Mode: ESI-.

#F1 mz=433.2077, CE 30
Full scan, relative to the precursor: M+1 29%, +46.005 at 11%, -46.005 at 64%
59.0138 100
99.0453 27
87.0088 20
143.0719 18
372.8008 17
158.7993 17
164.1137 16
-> Ion formula C20H33O10-; adduct and structure open. It comes off at 4.2 min.
Fragment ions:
59.0138 C2H3O2-
87.0088 C3H3O3-
99.0453 C5H7O2-
143.0719 C7H11O3-

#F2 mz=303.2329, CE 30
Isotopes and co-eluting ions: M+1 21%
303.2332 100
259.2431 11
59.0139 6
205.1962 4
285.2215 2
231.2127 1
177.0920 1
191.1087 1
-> Likely formula C20H32O2 ([M-H]-, ion C20H31O2-). Likely class: Fatty Acyls. It comes off at 4.1 min.
Fragment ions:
59.0139 C2H3O2-
177.0920 C11H13O2- (C9H18 lost)
191.1087 C12H15O2- (C8H16 lost)
205.1962 C15H25- (C5H6O2 lost)
231.2127 C17H27- (C3H4O2 lost)
259.2431 C19H31- (CO2 lost)
285.2215 C20H29O- (H2O lost)
303.2332 C20H31O2- precursor

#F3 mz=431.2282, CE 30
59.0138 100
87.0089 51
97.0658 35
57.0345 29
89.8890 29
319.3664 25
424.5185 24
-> Ion formula C21H35O9-; adduct and structure open. It comes off at 4.2 min.
Fragment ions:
57.0345 C3H5O-
59.0138 C2H3O2-
87.0089 C3H3O3-
97.0658 C6H9O-

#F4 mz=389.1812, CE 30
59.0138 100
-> Ion formula C18H29O9-; adduct and structure open. It comes off at 4.2 min.
Fragment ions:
59.0138 C2H3O2-

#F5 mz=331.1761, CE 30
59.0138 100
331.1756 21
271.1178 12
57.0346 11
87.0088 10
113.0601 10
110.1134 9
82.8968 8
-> Ion formula C16H27O7-; adduct and structure open. It comes off at 4.2 min.
Fragment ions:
57.0346 C3H5O-
59.0138 C2H3O2-
87.0088 C3H3O3-
113.0601 C6H9O2-
271.1178 C13H19O6- (C3H8O lost)
331.1756 C16H27O7- precursor

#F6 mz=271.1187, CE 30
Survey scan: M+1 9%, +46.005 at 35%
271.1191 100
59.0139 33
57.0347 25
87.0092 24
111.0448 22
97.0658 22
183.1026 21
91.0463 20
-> Ion formula C13H19O6-; adduct and structure open. It comes off at 4.1 min.
Fragment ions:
57.0347 C3H5O-
59.0139 C2H3O2-
87.0092 C3H3O3- (C10H16O3 lost)
97.0658 C6H9O- (C7H10O5 lost)
111.0448 C6H7O2- (C7H12O4 lost)
183.1026 C10H15O3- (C3H4O3 lost)
271.1191 C13H19O6- precursor

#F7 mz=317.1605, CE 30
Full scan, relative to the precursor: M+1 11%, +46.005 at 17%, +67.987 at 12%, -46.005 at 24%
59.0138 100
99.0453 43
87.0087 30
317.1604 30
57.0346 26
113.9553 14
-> Ion formula C15H25O7-; adduct and structure open. It comes off at 4.1 min.
Fragment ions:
57.0346 C3H5O-
59.0138 C2H3O2-
87.0087 C3H3O3-
99.0453 C5H7O2-
317.1604 C15H25O7- precursor

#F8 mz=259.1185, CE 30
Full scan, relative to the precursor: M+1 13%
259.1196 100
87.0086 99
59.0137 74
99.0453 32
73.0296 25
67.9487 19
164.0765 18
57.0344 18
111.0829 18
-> Ion formula C12H19O6-; adduct and structure open. It comes off at 4.2 min.
Fragment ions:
57.0344 C3H5O-
59.0137 C2H3O2-
73.0296 C3H5O2- (C9H14O4 lost)
87.0086 C3H3O3- (C9H16O3 lost)
99.0453 C5H7O2- (C7H12O4 lost)
259.1196 C12H19O6- precursor

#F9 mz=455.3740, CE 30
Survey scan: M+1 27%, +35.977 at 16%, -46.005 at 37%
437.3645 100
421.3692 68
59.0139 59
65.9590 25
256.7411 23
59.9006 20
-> Best ion formula, uncertain: C27H51O5-. It comes off at 4.2 min.
Fragment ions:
59.0139 C2H3O2-
437.3645 C27H49O4- (H2O lost)

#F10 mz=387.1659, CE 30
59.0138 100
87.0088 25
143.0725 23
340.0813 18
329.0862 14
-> Ion formula C18H27O9-; adduct and structure open. It comes off at 4.1 min.
Fragment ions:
59.0138 C2H3O2-
87.0088 C3H3O3-

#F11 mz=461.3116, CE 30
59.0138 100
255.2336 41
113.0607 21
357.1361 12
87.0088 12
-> Ion formula C24H45O8-; adduct and structure open. Another ion of the same compound would help confirm this. It comes off at 4.1 min.
Fragment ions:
59.0138 C2H3O2-
87.0088 C3H3O3-
113.0607 C6H9O2-
255.2336 C16H31O2-

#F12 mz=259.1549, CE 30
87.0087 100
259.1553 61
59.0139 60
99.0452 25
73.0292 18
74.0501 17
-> Ion formula C13H23O5-; adduct and structure open. It comes off at 4.1 min.
Fragment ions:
59.0139 C2H3O2-
73.0292 C3H5O2- (C10H18O3 lost)
87.0087 C3H3O3- (C10H20O2 lost)
99.0452 C5H7O2- (C8H16O3 lost)
259.1553 C13H23O5- precursor

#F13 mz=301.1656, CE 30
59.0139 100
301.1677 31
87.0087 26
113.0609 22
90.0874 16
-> Ion formula C15H25O6-; adduct and structure open. It comes off at 4.1 min.
Fragment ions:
59.0139 C2H3O2-
87.0087 C3H3O3-
113.0609 C6H9O2- (C9H16O4 lost)
301.1677 C15H25O6- precursor

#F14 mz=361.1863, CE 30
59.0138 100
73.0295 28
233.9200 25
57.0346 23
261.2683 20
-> Ion formula C17H29O8-; adduct and structure open. It comes off at 4.1 min.
Fragment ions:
57.0346 C3H5O-
59.0138 C2H3O2-
73.0295 C3H5O2-

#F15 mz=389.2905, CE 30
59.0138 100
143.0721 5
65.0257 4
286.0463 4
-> Ion formula C21H41O6-; adduct and structure open. It comes off at 4.1 min.
Fragment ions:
59.0138 C2H3O2-
143.0721 C7H11O3-

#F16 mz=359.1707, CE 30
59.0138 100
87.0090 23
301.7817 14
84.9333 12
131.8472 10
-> Ion formula C17H27O8-; adduct and structure open. It comes off at 4.1 min.
Fragment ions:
59.0138 C2H3O2-
87.0090 C3H3O3-

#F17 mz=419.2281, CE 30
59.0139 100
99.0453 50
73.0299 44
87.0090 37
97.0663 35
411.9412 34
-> Ion formula C20H35O9-; adduct and structure open. It comes off at 4.1 min.
Fragment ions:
59.0139 C2H3O2-
73.0299 C3H5O2-
87.0090 C3H3O3-
97.0663 C6H9O-
99.0453 C5H7O2-

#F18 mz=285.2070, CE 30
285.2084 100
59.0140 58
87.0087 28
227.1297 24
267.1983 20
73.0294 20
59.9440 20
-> Ion formula C16H29O4-; adduct and structure open. It comes off at 4.1 min.
Fragment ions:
59.0140 C2H3O2-
73.0294 C3H5O2-
87.0087 C3H3O3- (C13H26O lost)
227.1297 C12H19O4- (C4H10 lost)
285.2084 C16H29O4- precursor

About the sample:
Source: Caenorhabditis elegans
Acquired on: Thermo Orbitrap ID-X Tribrid
Sample metadata: material: whole worms (day 1 adults); medium: NGM plates with OP50, 51 mM NaCl; genotype: wild type; time: day 1 adult; method: negative mode lipidomics, C18; sample source: C.Elegans tissue
Dataset: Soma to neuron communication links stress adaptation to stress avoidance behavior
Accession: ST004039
